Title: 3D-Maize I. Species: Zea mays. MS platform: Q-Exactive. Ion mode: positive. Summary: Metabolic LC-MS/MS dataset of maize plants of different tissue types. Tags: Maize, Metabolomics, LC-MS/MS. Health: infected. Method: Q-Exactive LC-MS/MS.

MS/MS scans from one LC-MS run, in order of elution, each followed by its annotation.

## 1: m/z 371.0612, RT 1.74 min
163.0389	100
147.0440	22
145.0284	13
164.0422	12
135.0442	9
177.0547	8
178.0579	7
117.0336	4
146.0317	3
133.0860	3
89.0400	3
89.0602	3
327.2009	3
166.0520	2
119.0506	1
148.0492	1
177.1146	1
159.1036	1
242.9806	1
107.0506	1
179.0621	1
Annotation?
C15H15O11+; most likely C15H14O11 as [M+H]+. No structure assigned.
Peak assignments: m/z 177.0547 C10H9O3+; m/z 163.0389 C9H7O3+; m/z 147.0440 C9H7O2+; m/z 145.0284 C9H5O2+; m/z 135.0442 C8H7O2+; m/z 117.0336 C8H5O+
Possible structures for C15H14O11 [M+H]+ (probability): 2-O-Caffeoylhydroxycitric acid, O=C(O)CC(O)(C(=O)O)C(OC(=O)C=Cc1ccc(O)c(O)c1)C(=O)O 0.17; not listed 0.83

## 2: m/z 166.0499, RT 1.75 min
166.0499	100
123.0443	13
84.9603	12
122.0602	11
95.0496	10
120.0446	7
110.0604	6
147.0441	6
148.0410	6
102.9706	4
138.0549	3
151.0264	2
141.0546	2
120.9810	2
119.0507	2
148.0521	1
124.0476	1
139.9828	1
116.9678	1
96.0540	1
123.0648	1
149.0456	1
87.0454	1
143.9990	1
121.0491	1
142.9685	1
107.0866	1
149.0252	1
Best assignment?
Ion formula C8H8NO3+; adduct and structure open. May be an in-source fragment.
Peak assignments: m/z 166.0499 C8H8NO3+ precursor; m/z 151.0264 C7H5NO3+•; m/z 138.0549 C7H8NO2+; m/z 123.0443 C7H7O2+; m/z 122.0602 C7H8NO+; m/z 120.0446 C7H6NO+; m/z 110.0604 C6H8NO+; m/z 95.0496 C6H7O+

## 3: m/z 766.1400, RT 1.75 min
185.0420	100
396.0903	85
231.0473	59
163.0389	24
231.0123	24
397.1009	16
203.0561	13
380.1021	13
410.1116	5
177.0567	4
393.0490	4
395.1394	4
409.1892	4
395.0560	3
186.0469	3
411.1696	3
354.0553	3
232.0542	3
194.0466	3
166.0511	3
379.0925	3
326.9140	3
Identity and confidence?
No annotation.

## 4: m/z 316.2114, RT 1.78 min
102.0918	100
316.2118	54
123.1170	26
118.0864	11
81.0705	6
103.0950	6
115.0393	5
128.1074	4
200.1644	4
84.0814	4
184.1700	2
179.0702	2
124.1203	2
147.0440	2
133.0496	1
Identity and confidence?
C16H30NO5+; most likely C16H29NO5 as [M+H]+. No structure assigned. Class: Fatty Acyls.
Peak assignments: m/z 316.2118 C16H30NO5+ precursor; m/z 128.1074 C7H14NO+; m/z 123.1170 C9H15+; m/z 118.0864 C5H12NO2+; m/z 115.0393 C5H7O3+; m/z 102.0918 C5H12NO+; m/z 81.0705 C6H9+
Possible structures for C16H29NO5 [M+H]+ (probability): COC(=O)CCC(=O)OCCN1C(C)(C)CC(O)CC1(C)C 0.11; CC1(C)CC(OC(=O)CCCC(=O)O)CC(C)(C)N1CCO (in silico) 0.03; COC(=O)CCC(=O)OC1CC(C)(C)N(CCO)C(C)(C)C1 (in silico) 0.03; not listed 0.83

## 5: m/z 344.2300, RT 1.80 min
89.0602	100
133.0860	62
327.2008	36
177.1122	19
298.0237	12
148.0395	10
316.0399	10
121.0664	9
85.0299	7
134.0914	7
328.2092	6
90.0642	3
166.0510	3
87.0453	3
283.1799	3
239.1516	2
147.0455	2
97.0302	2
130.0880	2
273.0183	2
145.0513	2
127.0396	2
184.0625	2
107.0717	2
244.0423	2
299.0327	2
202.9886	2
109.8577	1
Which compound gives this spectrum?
Best structure, with high confidence: heptaethylene glycol, OCCOCCOCCOCCOCCOCCOCCO (C14H30O8, [M+NH4]+).
Peak assignments: m/z 327.2008 C14H31O8+; m/z 177.1122 C8H17O4+ from *CCOCCOCCOCCO; m/z 133.0860 C6H13O3+ from *CCOCCOCCO; m/z 89.0602 C4H9O2+ from *CCOCCO
Possible structures for C14H30O8 [M+NH4]+ (probability): heptaethylene glycol, OCCOCCOCCOCCOCCOCCOCCO 0.94; not listed 0.06

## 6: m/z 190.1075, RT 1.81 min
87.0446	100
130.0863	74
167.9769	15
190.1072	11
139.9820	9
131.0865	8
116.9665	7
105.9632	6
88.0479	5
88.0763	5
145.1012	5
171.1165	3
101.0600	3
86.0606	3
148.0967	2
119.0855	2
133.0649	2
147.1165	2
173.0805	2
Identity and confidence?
Ion formula C8H16NO4+; adduct and structure open. Class: Carboxylic acids and derivatives.
Peak assignments: m/z 190.1072 C8H16NO4+ precursor; m/z 130.0863 C6H12NO2+; m/z 88.0763 C4H10NO+; m/z 87.0446 C4H7O2+

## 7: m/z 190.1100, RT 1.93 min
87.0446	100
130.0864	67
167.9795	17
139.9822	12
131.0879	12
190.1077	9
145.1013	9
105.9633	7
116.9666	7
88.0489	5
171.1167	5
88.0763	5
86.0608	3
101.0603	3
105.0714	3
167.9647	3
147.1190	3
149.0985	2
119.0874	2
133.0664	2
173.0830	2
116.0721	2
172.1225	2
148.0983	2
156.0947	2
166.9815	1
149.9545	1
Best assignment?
Ion formula C8H16NO4+; adduct and structure open.
Peak assignments: m/z 190.1077 C8H16NO4+ precursor; m/z 130.0864 C6H12NO2+; m/z 88.0763 C4H10NO+; m/z 87.0446 C4H7O2+

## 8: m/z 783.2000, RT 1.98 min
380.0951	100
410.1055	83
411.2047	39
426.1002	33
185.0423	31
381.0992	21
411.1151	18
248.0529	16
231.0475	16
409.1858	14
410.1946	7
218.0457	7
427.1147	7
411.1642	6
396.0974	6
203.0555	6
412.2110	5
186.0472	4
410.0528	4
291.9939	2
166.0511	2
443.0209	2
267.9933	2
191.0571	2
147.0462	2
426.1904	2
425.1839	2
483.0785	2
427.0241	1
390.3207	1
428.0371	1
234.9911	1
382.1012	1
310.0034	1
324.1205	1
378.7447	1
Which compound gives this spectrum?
No confident match or formula.
